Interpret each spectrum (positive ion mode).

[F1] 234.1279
234.1278/100 (C17H16N+ (precursor))
143.0729/23 (C10H9N+•)
216.1748/2
135.0803/2
156.0811/1
100.1119/1
Call: C17H16N+; most likely C17H15N as [M+H]+. No structure assigned. It comes off at 355 s.
Candidates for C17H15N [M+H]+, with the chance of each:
- 1-(2-phenylethyl)isoquinoline, c1ccc(CCc2nccc3ccccc23)cc1: 7%
- 3-(2-phenylethyl)quinoline, c1ccc(CCc2cnc3ccccc3c2)cc1: 6%
- 5-(2-phenylethyl)quinoline, c1ccc(CCc2cccc3ncccc23)cc1 (in silico): 5%
- something else: 82%

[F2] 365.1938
365.1935/100 (C18H30NaO6+ (precursor))
347.1831/14 (C18H28NaO5+ (H2O lost))
307.1515/12 (C15H24NaO5+ (C3H6O lost))
289.1421/1
329.1714/1
176.0812/1
303.1918/1
99.0441/1 (C5H7O2+)
265.1009/1
Call: C18H30NaO6+; most likely C18H30O6 as [M+Na]+. No structure assigned. It comes off at 349 s.
Candidates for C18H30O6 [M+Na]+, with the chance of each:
- 2,3-Dinor-TXB2 (LMFA03030003), CCCCCC(O)C=CC1OC(O)CC(O)C1CC=CCC(=O)O: 6%
- 2,3-Dinor-6-keto-prostaglandin F1 a, CCCCCC(O)C=CC1C(O)CC(O)C1CC(=O)CCC(=O)O: 5%
- something else: 89%

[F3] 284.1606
142.1590/100 (C9H20N+)
100.1122/30 (C6H14N+)
284.1632/29 (C13H22N3O4+ (precursor))
207.0765/22 (C10H11N2O3+ (C3H11NO lost))
266.1920/18
249.1481/14
175.0503/14
126.0912/13 (C7H12NO+)
98.0962/8 (C6H12N+)
113.0593/7 (C6H9O2+)
173.0943/7
266.1503/6 (C13H20N3O3+ (H2O lost))
161.0595/6 (C10H9O2+)
267.1235/6
149.0955/5 (C10H13O+)
239.1033/5 (C11H15N2O4+ (C2H7N lost))
99.0441/5 (C5H7O2+)
239.1496/5
102.9845/5
93.0701/5 (C7H9+)
231.1368/5
123.0799/4 (C8H11O+)
149.0257/4
266.2454/4
121.0642/4 (C8H9O+)
249.1138/4
89.0596/4
163.0754/4
168.0659/4
109.0649/3
109.1006/3
Call: C13H22N3O4+ fits the precursor and fragments; [M+H]+ of C13H21N3O4. Structure not assigned. It comes off at 358 s.

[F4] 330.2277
267.1594/100 (C15H23O4+ (C2H9NO lost))
249.1481/59 (C15H21O3+ (C2H11NO2 lost))
114.0912/35 (C6H12NO+)
142.1591/34 (C9H20N+)
203.1431/30 (C14H19O+)
221.1535/27 (C14H21O2+)
210.1019/25
107.0854/23 (C8H11+)
231.1373/22 (C15H19O2+ (C2H13NO3 lost))
228.1126/22
288.1342/20
167.1074/19 (C10H15O2+)
88.0214/18
295.1530/16
97.0649/15 (C6H9O+)
195.1019/15
285.1699/14 (C15H25O5+ (C2H7N lost))
121.1010/14 (C9H13+)
150.0369/14
99.0442/14 (C5H7O2+)
277.1428/13
115.0946/12
209.1177/12
109.0648/11 (C7H9O+)
113.0607/11
227.1271/11 (C12H19O4+)
135.0802/11 (C9H11O+)
95.0854/11 (C7H11+)
195.1350/11
Call: The ion is C17H32NO5+. It comes off at 338 s.

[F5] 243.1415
99.0263/100 (C5H7S+)
133.1012/73 (C10H13+)
167.0889/34 (C10H15S+ (C3H8O2 lost))
243.1401/32 (C13H23O2S+ (precursor))
173.1325/30 (C13H17+ (H6O2S lost))
107.0855/22 (C8H11+)
105.0699/21 (C8H9+)
93.0699/19 (C7H9+)
109.1012/19 (C8H13+)
75.0265/17 (C3H7S+)
121.1012/17 (C9H13+)
131.0856/16 (C10H11+)
135.1166/14 (C10H15+)
111.0263/13 (C6H7S+)
125.0419/13 (C7H9S+)
81.0701/12 (C6H9+)
95.0857/10 (C7H11+)
119.0855/10 (C9H11+)
85.0650/9 (C5H9O+)
175.1482/7 (C13H19+ (H4O2S lost))
145.1011/6 (C11H13+ (C2H10O2S lost))
191.1431/6 (C13H19O+ (H4OS lost))
91.0543/6 (C7H7+)
113.0421/5 (C6H9S+)
149.1326/5 (C11H17+ (C2H6O2S lost))
207.1196/5 (C13H19S+ (2 H2O lost))
79.0543/5 (C6H7+)
147.1163/4 (C11H15+ (C2H8O2S lost))
165.0723/4
97.0644/4
225.1298/4
151.0569/3
123.1165/3
117.0364/3
151.1112/3
111.0800/3
Call: The ion is C13H23O2S+. It comes off at 358 s.

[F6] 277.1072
121.0284/100 (C7H5O2+)
217.0860/31 (C13H13O3+ (C2H4O2 lost))
259.0966/24 (C15H15O4+ (H2O lost))
231.1016/20 (C14H15O3+ (CH2O2 lost))
123.0440/20 (C7H7O2+)
189.0909/15 (C12H13O2+ (C3H4O3 lost))
183.0652/15 (C9H11O4+ (C6H6O lost))
135.0803/12 (C9H11O+)
215.1280/12
259.1545/10
277.1064/8 (C15H17O5+ (precursor))
121.0646/8 (C8H9O+)
171.0806/6 (C12H11O+)
213.0911/6 (C14H13O2+ (CH2O2 + H2O lost))
161.0963/4 (C11H13O+)
173.0959/4
93.0699/3
95.0492/3
215.1066/2
185.0964/2
125.0960/2
241.0858/2
97.1012/2
199.0751/2
107.0855/2
107.0488/2
111.0439/1
259.1294/1
Call: C15H17O5+; most likely C15H16O5 as [M+H]+. No structure assigned. It comes off at 351 s.

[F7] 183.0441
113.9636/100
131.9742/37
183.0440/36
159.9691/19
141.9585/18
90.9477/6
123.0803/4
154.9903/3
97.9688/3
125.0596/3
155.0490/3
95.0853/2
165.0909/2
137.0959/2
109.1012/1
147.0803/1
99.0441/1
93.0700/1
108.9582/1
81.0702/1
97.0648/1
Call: Unassigned. It comes off at 371 s.

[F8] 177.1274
177.1273/100 (C12H17O+ (precursor))
137.0960/32 (C9H13O+ (C3H4 lost))
119.0855/30 (C9H11+ (C3H6O lost))
135.0803/14 (C9H11O+ (C3H6 lost))
149.1324/13 (C11H17+ (CO lost))
161.0960/11 (C11H13O+ (CH4 lost))
133.1011/7 (C10H13+ (C2H4O lost))
149.0961/6 (C10H13O+ (C2H4 lost))
91.0542/5 (C7H7+ (C5H10O lost))
105.0698/3 (C8H9+ (C4H8O lost))
159.1167/3 (C12H15+ (H2O lost))
147.0915/3
134.1089/2
107.0856/2 (C8H11+ (C4H6O lost))
121.1011/2 (C9H13+ (C3H4O lost))
117.0696/2 (C9H9+ (C3H8O lost))
131.0854/1
144.0929/1
136.0880/1
93.0699/1
128.9506/1
149.0232/1
135.1166/1
133.0643/1
109.1010/1
162.1038/1
146.9613/1
79.0544/1
122.0725/1
Call: The ion is C12H17O+. It comes off at 373 s.

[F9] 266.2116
137.0596/100 (C8H9O2+)
130.1590/87 (C8H20N+)
266.2117/55 (C16H28NO2+ (precursor))
142.1591/8 (C9H20N+)
109.0649/4 (C7H9O+)
224.1201/4
128.1432/2
248.1428/2
100.1119/2
248.2379/1
189.0551/1
Call: C16H28NO2+; most likely C16H27NO2 as [M+H]+. No structure assigned. Likely class: Phenols. It comes off at 371 s.
Candidates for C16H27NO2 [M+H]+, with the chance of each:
- 4-[2-(dibutylamino)ethyl]benzene-1,2-diol, CCCCN(CCCC)CCc1ccc(O)c(O)c1: 7%
- 4-[2-(octylamino)ethyl]benzene-1,2-diol, CCCCCCCCNCCc1ccc(O)c(O)c1: 3%
- something else: 90%

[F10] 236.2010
107.0491/100 (C7H7O+)
130.1590/96 (C8H20N+)
236.2008/78 (C15H26NO+ (precursor))
128.1433/5 (C8H18N+)
79.0544/2
95.0491/1
Call: C15H26NO+; most likely C15H25NO as [M+H]+. No structure assigned. It comes off at 363 s.
Candidates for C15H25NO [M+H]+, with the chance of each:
- 2-[(dibutylamino)methyl]phenol, CCCCN(CCCC)Cc1ccccc1O: 18%
- 2-[(octylamino)methyl]phenol, CCCCCCCCNCc1ccccc1O: 7%
- 4-[(octylamino)methyl]phenol, CCCCCCCCNCc1ccc(O)cc1: 4%
- 2-[[bis(2-methylpropyl)amino]methyl]phenol, CC(C)CN(Cc1ccccc1O)CC(C)C: 4%
- 2-[(2-ethylhexylamino)methyl]phenol, CCCCC(CC)CNCc1ccccc1O: 3%
- something else: 64%

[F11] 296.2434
251.1853/100 (C12H27O5+ (C2H7N lost))
89.0597/59 (C4H9O2+)
133.0858/29 (C6H13O3+)
145.1222/23 (C8H17O2+)
142.1591/17
195.1227/17 (C8H19O5+)
101.0961/9 (C6H13O+)
177.1120/8
113.0598/7 (C6H9O2+)
100.1120/5
149.0235/5
279.0871/4
107.0706/4
83.0856/3
179.1066/3
87.0444/3
184.0749/3
117.0911/3
207.1583/3
151.0968/3
109.0647/3
260.1674/2
123.0805/2
130.1591/2
86.0966/2
278.2109/2
226.9580/2
81.9600/2
Call: C14H34NO5+; most likely C14H30O5 as [M+NH4]+. No structure assigned. It comes off at 340 s.
Candidates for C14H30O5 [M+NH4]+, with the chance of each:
- 1-[2-[2-[2-(2-ethoxyethoxy)ethoxy]ethoxy]ethoxy]butane, CCCCOCCOCCOCCOCCOCC: 36%
- something else: 64%

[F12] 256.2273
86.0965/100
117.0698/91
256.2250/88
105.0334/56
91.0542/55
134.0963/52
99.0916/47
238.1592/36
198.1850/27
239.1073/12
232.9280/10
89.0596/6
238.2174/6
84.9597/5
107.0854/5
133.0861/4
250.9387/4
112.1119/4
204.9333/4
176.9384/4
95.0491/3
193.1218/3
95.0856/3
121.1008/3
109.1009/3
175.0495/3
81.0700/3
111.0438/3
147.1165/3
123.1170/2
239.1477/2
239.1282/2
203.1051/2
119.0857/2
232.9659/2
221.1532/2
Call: Unknown. It comes off at 367 s.

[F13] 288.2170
240.1956/100 (C14H26NO2+ (CH4O2 lost))
95.0855/59 (C7H11+)
241.1797/43 (C14H25O3+ (CH5NO lost))
223.1692/43 (C14H23O2+ (CH7NO2 lost))
81.0700/40 (C6H9+)
135.1166/23 (C10H15+)
187.1480/20 (C14H19+)
109.1011/20 (C8H13+)
121.1010/19 (C9H13+)
107.0854/19 (C8H11+)
93.0698/16 (C7H9+)
205.1584/7 (C14H21O+ (CH9NO3 lost))
177.1637/7 (C13H21+)
131.0854/7 (C10H11+)
79.0544/6 (C6H7+)
163.1479/6 (C12H19+)
83.0856/6 (C6H11+)
145.1009/5 (C11H13+)
149.0958/5 (C10H13O+)
235.1687/5 (C15H23O2+ (2 H2O + NH3 lost))
97.1009/5 (C7H13+)
97.0647/4 (C6H9O+)
161.1322/4 (C12H17+)
105.0699/4 (C8H9+)
111.0803/4 (C7H11O+)
119.0851/4
123.0805/4
153.1269/4
167.1069/4
151.1479/4
133.1010/3
125.0960/3
270.2213/3
109.0647/3
123.1166/3
91.0541/3
Call: The ion is C15H30NO4+. It comes off at 370 s.

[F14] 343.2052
343.2053/100 (C17H31N2O3S+ (precursor))
243.1161/13 (C11H19N2O2S+)
261.1267/11 (C11H21N2O3S+ (C6H10 lost))
95.0855/10 (C7H11+)
173.0631/8 (C8H13O2S+)
105.0481/6 (C3H9N2S+)
153.1387/6 (C9H17N2+)
216.0691/4 (C9H14NO3S+)
155.0524/2 (C8H11OS+)
88.0215/2 (C3H6NS+)
83.0856/2 (C6H11+)
93.0699/1 (C7H9+)
225.1063/1 (C11H17N2OS+)
198.0581/1 (C9H12NO2S+)
298.1488/1
97.0646/1 (C6H9O+)
322.1661/1
143.1620/1
263.1939/1
244.1010/1 (C11H18NO3S+ (C6H13N lost))
111.0802/1 (C7H11O+)
115.0752/1 (C6H11O2+)
199.0424/1 (C9H11O3S+)
86.9138/1
Call: C17H31N2O3S+; most likely C17H30N2O3S as [M+H]+. No structure assigned. It comes off at 360 s.

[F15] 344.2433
281.1750/100 (C16H25O4+ (C2H9NO lost))
142.1586/71 (C9H20N+)
263.1645/46 (C16H23O3+ (C2H11NO2 lost))
241.1427/33 (C13H21O4+)
329.2477/30
100.0758/28 (C5H10NO+)
245.1533/26 (C16H21O2+ (C2H13NO3 lost))
217.1596/24 (C15H21O+)
179.1066/22 (C11H15O2+)
225.1125/22
88.0217/20
235.1694/17 (C15H23O2+)
89.0596/17
149.0597/16 (C9H9O2+)
99.0437/16 (C5H7O2+)
133.0860/16
139.0752/14 (C8H11O2+)
83.0494/14 (C5H7O+)
163.1135/13
159.1740/13 (C10H23O+)
319.1612/13
101.8702/12
135.9853/12
235.0252/12
95.0856/12 (C7H11+)
107.0862/12 (C8H11+)
217.8501/11
109.0651/11 (C7H9O+)
111.1305/11
Call: The ion is C18H34NO5+. It comes off at 378 s.

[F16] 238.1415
238.1418/100 (C11H21NNaO3+ (precursor))
118.0650/28 (C8H8N+)
177.1270/4
144.0807/3
145.0883/2
130.0650/1
192.1372/1
193.1419/1
109.0644/1
118.0323/1
91.0542/1
119.0851/1
Call: C11H21NNaO3+; most likely C11H21NO3 as [M+Na]+. No structure assigned. This ion alone may not settle the call. It comes off at 351 s.

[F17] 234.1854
135.0803/100 (C9H11O+ (C6H13N lost))
100.1120/47 (C6H14N+)
234.1854/12 (C15H24NO+ (precursor))
143.0728/6
83.0856/3
216.1745/1
107.0855/1
Call: C15H24NO+; most likely C15H23NO as [M+H]+. No structure assigned. It comes off at 357 s.
Candidates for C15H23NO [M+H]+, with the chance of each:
- 4,5-dimethyl-2-[(3-methylpiperidin-1-yl)methyl]phenol, Cc1cc(O)c(CN2CCCC(C)C2)cc1C: 10%
- 2,6-dimethyl-4-[(3-methylpiperidin-1-yl)methyl]phenol, Cc1cc(CN2CCCC(C)C2)cc(C)c1O: 7%
- 4,5-dimethyl-2-[(2-methylpiperidin-1-yl)methyl]phenol, Cc1cc(O)c(CN2CCCCC2C)cc1C: 5%
- 2-(azepan-1-ylmethyl)-4,5-dimethylphenol, Cc1cc(O)c(CN2CCCCCC2)cc1C: 5%
- 4,5-dimethyl-2-[(4-methylpiperidin-1-yl)methyl]phenol, Cc1cc(O)c(CN2CCC(C)CC2)cc1C: 4%
- something else: 69%

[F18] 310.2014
181.0858/100 (C10H13O3+)
121.0647/98 (C8H9O+)
142.1590/91
130.1592/64
102.0373/30
111.0807/30 (C7H11O+)
128.1436/29
153.0916/26 (C9H13O2+)
100.1123/26
91.0545/20 (C7H7+)
229.1223/16 (C15H17O2+ (C2H11NO2 lost))
247.1334/15 (C15H19O3+ (C2H9NO lost))
105.0334/15 (C7H5O+)
101.0598/14 (C5H9O2+)
135.0811/13 (C9H11O+)
93.0702/13 (C7H9+)
139.0753/13 (C8H11O2+)
107.0858/12 (C8H11+)
235.0347/12
211.1117/11 (C15H15O+ (C2H13NO3 lost))
187.1118/10
159.0806/10 (C11H11O+)
85.0475/8
Call: The ion is C17H28NO4+. It comes off at 349 s.

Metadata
Source given for the study: environmental samples
MS platform: Q Exactive
Preparation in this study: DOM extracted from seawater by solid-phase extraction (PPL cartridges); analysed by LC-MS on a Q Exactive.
Run details: extract: solid-phase extraction (PPL); method: Q Exactive LC-MS; material: coral reef seawater dissolved organic matter; setting: coral reef
Project: DOM - Curacao Coral Reef
